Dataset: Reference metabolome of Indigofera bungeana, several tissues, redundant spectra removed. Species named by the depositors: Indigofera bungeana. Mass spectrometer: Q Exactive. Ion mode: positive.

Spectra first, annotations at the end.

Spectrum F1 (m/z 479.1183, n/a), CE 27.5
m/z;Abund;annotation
61.0292;0.07;
85.0291;0.07;C4H5O2+
153.0182;0.09;C7H5O4+
229.0499;0.05;C13H9O4+
274.0476;0.05;
285.0389;0.05;C15H9O6+
302.0421;0.13;C15H10O7+•
303.0499;0.12;C15H11O7+
317.0655;1.00;C16H13O7+
Spectrum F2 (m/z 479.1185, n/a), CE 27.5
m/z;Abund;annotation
85.0290;0.11;C4H5O2+
153.0183;0.08;C7H5O4+
302.0422;0.12;C15H10O7+•
303.0499;0.05;C15H11O7+
317.0656;1.00;C16H13O7+
Spectrum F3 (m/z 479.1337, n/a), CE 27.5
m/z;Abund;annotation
67.0551;0.24;C5H7+
79.0549;0.28;C6H7+
93.0704;0.26;C7H9+
107.0497;0.23;C7H7O+
131.0492;0.70;C9H7O+
132.0573;0.53;C9H8O+•
160.0522;0.24;C10H8O2+•
167.0707;0.55;C9H11O3+
177.0544;0.24;C10H9O3+
191.0705;0.59;C11H11O3+
192.0782;1.00;C11H12O3+•
213.0550;0.50;C13H9O3+
241.0496;0.59;C14H9O4+
269.0445;0.71;C15H9O5+
295.0599;0.38;C17H11O5+
303.0500;0.42;C15H11O7+
307.0601;0.58;C18H11O5+
461.1234;0.28;C26H21O8+
Spectrum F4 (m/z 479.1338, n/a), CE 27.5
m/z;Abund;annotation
81.0342;0.09;C5H5O+
107.0493;0.12;C7H7O+
131.0493;0.10;C9H7O+
137.0234;1.00;C7H5O3+
167.0705;0.36;C9H11O3+
191.0704;0.14;C11H11O3+
221.0597;0.12;C15H9O2+
241.0492;0.12;C14H9O4+
249.0545;0.10;C16H9O3+
251.0709;0.09;C16H11O3+
277.0505;0.08;C17H9O4+
279.0645;0.13;C17H11O4+
295.0596;0.41;C17H11O5+
307.0598;0.27;C18H11O5+
397.0706;0.17;C24H13O6+
429.0974;0.45;C25H17O7+
449.1231;0.73;C25H21O8+
461.1236;0.63;C26H21O8+
Spectrum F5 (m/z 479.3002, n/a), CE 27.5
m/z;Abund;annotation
55.0552;0.29;C4H7+
67.0551;0.83;C5H7+
79.0549;0.61;C6H7+
81.0342;0.51;C5H5O+
81.0706;1.00;C6H9+
83.0862;0.29;C6H11+
85.0291;0.26;C4H5O2+
91.0548;0.53;C7H7+
93.0705;0.61;C7H9+
95.0498;0.41;C6H7O+
95.0860;0.29;C7H11+
105.0704;0.31;C8H9+
107.0860;0.37;C8H11+
121.1015;0.26;C9H13+
149.1326;0.34;C11H17+
193.1225;0.52;C12H17O2+
211.1328;0.45;C12H19O3+
479.3004;0.49;C27H43O7+ (precursor)
Spectrum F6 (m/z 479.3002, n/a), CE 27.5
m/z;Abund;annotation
55.0551;0.20;C4H7+
67.0551;0.56;C5H7+
69.0706;0.21;C5H9+
79.0549;0.39;C6H7+
81.0706;1.00;C6H9+
91.0548;0.30;C7H7+
93.0704;0.41;C7H9+
95.0860;0.23;C7H11+
105.0703;0.31;C8H9+
107.0860;0.26;C8H11+
119.0859;0.19;C9H11+
121.1014;0.21;C9H13+
123.1170;0.18;C9H15+
147.1168;0.43;C11H15+
149.1326;0.17;C11H17+
165.1275;0.22;C11H17O+
267.1593;0.23;C15H23O4+
479.3015;0.34;C27H43O7+ (precursor)
Spectrum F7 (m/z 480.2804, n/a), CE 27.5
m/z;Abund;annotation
69.0342;0.35;C4H5O+
81.0341;0.21;C5H5O+
81.0705;0.21;C6H9+
85.0290;1.00;C4H5O2+
87.0083;0.44;C3H3O3+
95.0861;0.22;C7H11+
97.0289;0.30;C5H5O2+
99.0443;0.12;C5H7O2+
105.0186;0.68;C3H5O4+
109.0287;0.29;C6H5O2+
109.1016;0.36;C8H13+
123.1171;0.37;C9H15+
127.0392;0.63;C6H7O3+
145.0497;0.23;C6H9O4+
159.0291;0.11;C6H7O5+
179.1795;0.28;C13H23+
197.1899;0.22;C13H25O+
231.0499;0.21;C9H11O7+
Spectrum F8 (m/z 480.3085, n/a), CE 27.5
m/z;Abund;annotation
60.0816;0.17;C3H10N+
71.0737;0.06;
86.0970;0.48;C5H12N+
98.9847;0.04;H4O4P+
104.1074;0.97;C5H14NO+
125.0000;0.26;C2H6O4P+
184.0733;1.00;C5H15NO4P+
462.2983;0.07;C23H45NO6P+
480.3079;0.20;C23H47NO7P+ (precursor)
Spectrum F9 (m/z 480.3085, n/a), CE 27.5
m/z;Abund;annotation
55.0551;0.11;C4H7+
57.0343;0.05;C3H5O+
57.0708;0.05;C4H9+
62.0609;0.28;C2H8NO+
67.0550;0.09;C5H7+
69.0707;0.21;C5H9+
79.0549;0.05;C6H7+
81.0706;0.08;C6H9+
83.0862;0.11;C6H11+
93.0703;0.05;C7H9+
95.0860;0.09;C7H11+
97.1016;0.06;C7H13+
98.9847;0.06;H4O4P+
109.1016;0.04;C8H13+
121.1013;0.05;C9H13+
155.0103;0.07;C3H8O5P+
308.2950;0.11;C20H38NO+
339.2894;1.00;C21H39O3+
Spectrum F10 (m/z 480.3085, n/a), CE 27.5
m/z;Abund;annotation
55.0551;0.14;C4H7+
57.0344;0.06;C3H5O+
57.0708;0.06;C4H9+
67.0551;0.11;C5H7+
69.0707;0.19;C5H9+
79.0549;0.05;C6H7+
81.0706;0.11;C6H9+
83.0861;0.13;C6H11+
93.0704;0.06;C7H9+
95.0861;0.11;C7H11+
97.1019;0.06;C7H13+
107.0859;0.04;C8H11+
109.1016;0.06;C8H13+
121.1016;0.06;C9H13+
135.1167;0.04;C10H15+
339.2893;1.00;C21H39O3+
Spectrum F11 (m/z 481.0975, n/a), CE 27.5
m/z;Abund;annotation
85.0290;0.08;C4H5O2+
137.0236;0.14;C7H5O3+
153.0180;0.05;C7H5O4+
169.0135;0.05;C7H5O5+
245.0445;0.04;C13H9O5+
273.0395;0.09;C14H9O6+
301.0345;0.11;C15H9O7+
305.0548;0.05;
319.0448;1.00;C15H11O8+
Spectrum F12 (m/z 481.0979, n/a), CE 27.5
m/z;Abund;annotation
153.0182;0.12;C7H5O4+
217.0500;0.05;C12H9O4+
245.0446;0.05;C13H9O5+
273.0391;0.06;C14H9O6+
319.0448;1.00;C15H11O8+

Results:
F1 (479.1183): Level 2: Isorhamnetin-3-O-glucoside | C22H22O12 | [M+H]+ | COc1cc(-c2oc3cc(O)cc(O)c3c(=O)c2OC2OC(CO)C(O)C(O)C2O)ccc1O Stereochemistry is not determined.
F2 (479.1185): C22H22O12, seen as [M+H]+. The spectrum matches Isorhamnetin-3-O-glucoside, c1(OC)cc(-c2oc3cc(O)cc(O)c3c(=O)c2OC2OC(CO)C(O)C(O)C2O)ccc1O (MSI level 2). Stereochemistry is not determined.
F3 (479.1337): Composition C26H23O9+; not identified further. (p = 1.00)
F4 (479.1338): Composition C26H23O9+; not identified further. (p = 0.94)
F5 (479.3002): Composition C27H43O7+; not identified further. (p = 0.93)
F6 (479.3002): Composition C27H43O7+; not identified further.
F7 (480.2804): C22H42NO10+; most likely C22H38O10 as [M+NH4]+. No structure assigned.
F8 (480.3085): LPC 15:1, C23H46NO7P, [M+H]+; lysophosphatidylcholine by its class-specific fragments.
F9 (480.3085): Lipid: LPE 18:1 (C23H46NO7P, [M+H]+). Double-bond position and branching are not determined.
F10 (480.3085): Level 3: LPE 18:1 | C23H46NO7P | [M+H]+. The chain is known only by its carbons and double bonds.
F11 (481.0975): Myricetin-3-O-galactoside, O=c1c(OC2OC(CO)C(O)C(O)C2O)c(-c2cc(O)c(O)c(O)c2)oc2cc(O)cc(O)c12 or a close isomer (C21H20O13, [M+H]+). (p = 0.96).
Possible structures for C21H20O13 [M+H]+ (probability): Myricetin-3-O-galactoside, O=c1c(OC2OC(CO)C(O)C(O)C2O)c(-c2cc(O)c(O)c(O)c2)oc2cc(O)cc(O)c12 (42%) | not listed (58%)
F12 (481.0979): Myricetin-3-O-galactoside, C21H20O13, [M+H]+, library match (level 2). SMILES O=c1c(OC2OC(CO)C(O)C(O)C2O)c(-c2cc(O)c(O)c(O)c2)oc2cc(O)cc(O)c12 Regioisomers cannot be ruled out by MS2.
